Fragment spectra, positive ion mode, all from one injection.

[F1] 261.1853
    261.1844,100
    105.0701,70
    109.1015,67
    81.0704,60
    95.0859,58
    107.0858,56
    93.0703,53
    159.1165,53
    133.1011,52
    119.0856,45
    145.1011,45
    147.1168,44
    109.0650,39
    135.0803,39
Composition C17H25O2+; not identified further. (p = 0.99). Elutes at 188 s.
Fragment ions: 261.1844: C17H25O2+ precursor; 159.1165: C12H15+ loss of C5H10O2; 147.1168: C11H15+ loss of C6H10O2; 145.1011: C11H13+ loss of C6H12O2; 135.0803: C9H11O+ loss of C8H14O; 133.1011: C10H13+ loss of C7H12O2; 119.0856: C9H11+ loss of C8H14O2; 109.1015: C8H13+ loss of C9H12O2; 109.0650: C7H9O+ loss of C10H16O; 107.0858: C8H11+ loss of C9H14O2; 105.0701: C8H9+ loss of C9H16O2; 95.0859: C7H11+ loss of C10H14O2; 93.0703: C7H9+ loss of C10H16O2; 81.0704: C6H9+ loss of C11H16O2
Ranked candidates for C17H24O2 [M+H]+: C=C(C)C1CC=C(C)C(=O)C1(C)CCC=C(C)C=O, p=7%; CC(C=CC1=C(C)CC(O)CC1(C)C)=CC=CC=O, p=4%; something else, p=89%

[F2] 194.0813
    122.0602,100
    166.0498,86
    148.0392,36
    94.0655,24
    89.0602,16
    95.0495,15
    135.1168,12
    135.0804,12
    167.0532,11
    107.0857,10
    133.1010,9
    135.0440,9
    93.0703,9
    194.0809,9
C10H12NO3+; most likely C10H11NO3 as [M+H]+. No structure assigned. (p = 0.96). Elutes at 193 s.
Fragment ions: 194.0809: C10H12NO3+ precursor; 166.0498: C8H8NO3+ loss of C2H4; 148.0392: C8H6NO2+ loss of C2H6O; 135.0804: C9H11O+ loss of CHNO2; 135.0440: C8H7O2+ loss of C2H5NO; 122.0602: C7H8NO+ loss of C3H4O2; 107.0857: C8H11+ loss of C2HNO3; 95.0495: C6H7O+ loss of C4H5NO2; 94.0655: C6H8N+ loss of C4H4O3; 93.0703: C7H9+ loss of C3H3NO3; 89.0602: C4H9O2+ loss of C6H3NO

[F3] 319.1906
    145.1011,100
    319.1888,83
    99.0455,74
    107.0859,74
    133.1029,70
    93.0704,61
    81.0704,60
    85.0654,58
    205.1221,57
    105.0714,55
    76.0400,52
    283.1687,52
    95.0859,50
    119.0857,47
Composition C19H27O4+; not identified further. (p = 0.98). Elutes at 202 s.
Fragment ions: 319.1888: C19H27O4+ precursor; 283.1687: C19H23O2+ loss of 2 H2O; 205.1221: C13H17O2+ loss of C6H10O2; 145.1011: C11H13+ loss of C8H14O4; 119.0857: C9H11+; 107.0859: C8H11+; 95.0859: C7H11+; 93.0704: C7H9+; 85.0654: C5H9O+; 81.0704: C6H9+

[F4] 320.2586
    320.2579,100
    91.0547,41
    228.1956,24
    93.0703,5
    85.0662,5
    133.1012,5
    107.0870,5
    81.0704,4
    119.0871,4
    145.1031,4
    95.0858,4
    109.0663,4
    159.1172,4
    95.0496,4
C20H34NO2+; most likely C20H34NO2 as [M]+. No structure assigned. (p = 0.91). Elutes at 217 s.
Fragment ions: 320.2579: C20H34NO2+ precursor; 228.1956: C13H26NO2+ loss of C7H8; 159.1172: C12H15+ loss of C8H19NO2; 133.1012: C10H13+ loss of C10H21NO2; 95.0858: C7H11+; 95.0496: C6H7O+; 93.0703: C7H9+; 91.0547: C7H7+; 81.0704: C6H9+
Ranked candidates for C20H34NO2 [M]+: C[N+](C)(CCCCCCCCCCC(=O)O)Cc1ccccc1 (in silico), p=21%; something else, p=79%

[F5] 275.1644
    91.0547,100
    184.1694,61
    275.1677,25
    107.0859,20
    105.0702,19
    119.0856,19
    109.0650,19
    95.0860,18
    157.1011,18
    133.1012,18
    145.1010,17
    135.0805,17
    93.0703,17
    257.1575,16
Composition C17H23O3+; not identified further. (p = 0.99). Elutes at 186 s.
Fragment ions: 275.1677: C17H23O3+ precursor; 157.1011: C12H13+ loss of C5H10O3; 145.1010: C11H13+ loss of C6H10O3; 135.0805: C9H11O+ loss of C8H12O2; 133.1012: C10H13+ loss of C7H10O3; 119.0856: C9H11+ loss of C8H12O3; 109.0650: C7H9O+ loss of C10H14O2; 107.0859: C8H11+ loss of C9H12O3; 105.0702: C8H9+ loss of C9H14O3; 95.0860: C7H11+ loss of C10H12O3; 93.0703: C7H9+ loss of C10H14O3; 91.0547: C7H7+ loss of C10H16O3

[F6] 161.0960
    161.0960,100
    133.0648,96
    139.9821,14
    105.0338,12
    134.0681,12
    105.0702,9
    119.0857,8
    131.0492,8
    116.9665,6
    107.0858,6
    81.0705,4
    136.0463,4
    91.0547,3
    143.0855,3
Tentative composition C11H13O+. (p = 0.89). Elutes at 173 s.
Fragment ions: 161.0960: C11H13O+ precursor; 133.0648: C9H9O+ loss of C2H4; 131.0492: C9H7O+ loss of C2H6; 119.0857: C9H11+ loss of C2H2O; 107.0858: C8H11+ loss of C3H2O; 105.0702: C8H9+ loss of C3H4O; 105.0338: C7H5O+ loss of C4H8; 81.0705: C6H9+ loss of C5H4O

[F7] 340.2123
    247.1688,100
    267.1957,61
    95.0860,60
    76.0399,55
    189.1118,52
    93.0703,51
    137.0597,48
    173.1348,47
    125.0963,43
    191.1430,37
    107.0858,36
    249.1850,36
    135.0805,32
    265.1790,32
Tentative composition C18H30NO5+. (p = 0.77). Elutes at 186 s.
Fragment ions: 267.1957: C16H27O3+ loss of C2H3NO2; 265.1790: C16H25O3+ loss of C2H5NO2; 249.1850: C16H25O2+ loss of C2H5NO3; 247.1688: C16H23O2+ loss of C2H7NO3; 191.1430: C13H19O+ loss of C5H11NO4; 189.1118: C9H17O4+ loss of C9H13NO; 137.0597: C8H9O2+; 135.0805: C9H11O+; 125.0963: C8H13O+; 107.0858: C8H11+; 95.0860: C7H11+; 93.0703: C7H9+; 76.0399: C2H6NO2+

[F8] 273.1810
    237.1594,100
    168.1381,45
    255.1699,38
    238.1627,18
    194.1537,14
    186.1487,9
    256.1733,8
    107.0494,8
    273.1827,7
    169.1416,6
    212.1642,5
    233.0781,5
Tentative composition C13H25N2O4+. (p = 0.62). Elutes at 178 s.
Fragment ions: 273.1827: C13H25N2O4+ precursor; 255.1699: C13H23N2O3+ loss of H2O; 237.1594: C13H21N2O2+ loss of 2 H2O; 212.1642: C12H22NO2+ loss of CH3NO2; 194.1537: C12H20NO+ loss of CH5NO3; 186.1487: C10H20NO2+ loss of C3H5NO2; 168.1381: C10H18NO+ loss of C3H7NO3; 107.0494: C7H7O+ loss of C6H18N2O3

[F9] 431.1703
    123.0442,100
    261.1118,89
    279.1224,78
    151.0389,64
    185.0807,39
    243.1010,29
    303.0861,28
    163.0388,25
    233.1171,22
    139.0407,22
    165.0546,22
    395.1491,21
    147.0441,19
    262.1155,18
C23H27O8+; most likely C23H26O8 as [M+H]+. No structure assigned. (p = 0.96). Elutes at 107 s.
Fragment ions: 395.1491: C23H23O6+ loss of 2 H2O; 303.0861: C16H15O6+ loss of C7H12O2; 279.1224: C15H19O5+ loss of C8H8O3; 261.1118: C15H17O4+ loss of C8H10O4; 243.1010: C15H15O3+ loss of C8H12O5; 233.1171: C14H17O3+ loss of C9H10O5; 185.0807: C9H13O4+; 165.0546: C9H9O3+; 163.0388: C9H7O3+; 151.0389: C8H7O3+; 147.0441: C9H7O2+; 123.0442: C7H7O2+

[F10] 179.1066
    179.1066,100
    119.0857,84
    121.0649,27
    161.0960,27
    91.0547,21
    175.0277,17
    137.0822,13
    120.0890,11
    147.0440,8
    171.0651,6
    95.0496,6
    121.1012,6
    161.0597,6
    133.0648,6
Composition C11H15O2+; not identified further. (p = 1.00). Elutes at 170 s.
Fragment ions: 179.1066: C11H15O2+ precursor; 161.0960: C11H13O+ loss of H2O; 133.0648: C9H9O+ loss of C2H6O; 121.1012: C9H13+ loss of C2H2O2; 121.0649: C8H9O+ loss of C3H6O; 119.0857: C9H11+ loss of C2H4O2; 95.0496: C6H7O+ loss of C5H8O; 91.0547: C7H7+ loss of C4H8O2

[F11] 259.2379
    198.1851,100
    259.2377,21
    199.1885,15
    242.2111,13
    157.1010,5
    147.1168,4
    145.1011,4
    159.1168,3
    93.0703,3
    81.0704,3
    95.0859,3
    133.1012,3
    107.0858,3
C14H31N2O2+; most likely C14H30N2O2 as [M+H]+. No structure assigned. (p = 0.94). Elutes at 215 s.
Fragment ions: 259.2377: C14H31N2O2+ precursor; 242.2111: C14H28NO2+ loss of NH3; 198.1851: C12H24NO+ loss of C2H7NO
Ranked candidates for C14H30N2O2 [M+H]+: N-[2-(2-hydroxyethylamino)ethyl]decanamide, CCCCCCCCCC(=O)NCCNCCO, p=42%; something else, p=58%

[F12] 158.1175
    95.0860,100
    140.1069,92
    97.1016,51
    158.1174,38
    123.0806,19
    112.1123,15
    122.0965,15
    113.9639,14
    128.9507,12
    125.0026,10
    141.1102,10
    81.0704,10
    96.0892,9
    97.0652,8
Composition C8H16NO2+; not identified further. (p = 1.00). Elutes at 106 s.
Fragment ions: 158.1174: C8H16NO2+ precursor; 140.1069: C8H14NO+ loss of H2O; 123.0806: C8H11O+ loss of H2O + NH3; 122.0965: C8H12N+ loss of 2 H2O; 112.1123: C7H14N+ loss of CH2O2; 97.1016: C7H13+ loss of CH3NO2; 97.0652: C6H9O+ loss of C2H7NO; 95.0860: C7H11+ loss of CH5NO2; 81.0704: C6H9+ loss of C2H7NO2

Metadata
Listed for the study as a whole: Homo sapiens, environmental samples
MS platform: Orbitrap (Q-Exactive)
Study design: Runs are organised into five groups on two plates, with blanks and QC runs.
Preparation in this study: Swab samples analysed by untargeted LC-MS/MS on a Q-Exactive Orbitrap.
Sample: material: swab
Repository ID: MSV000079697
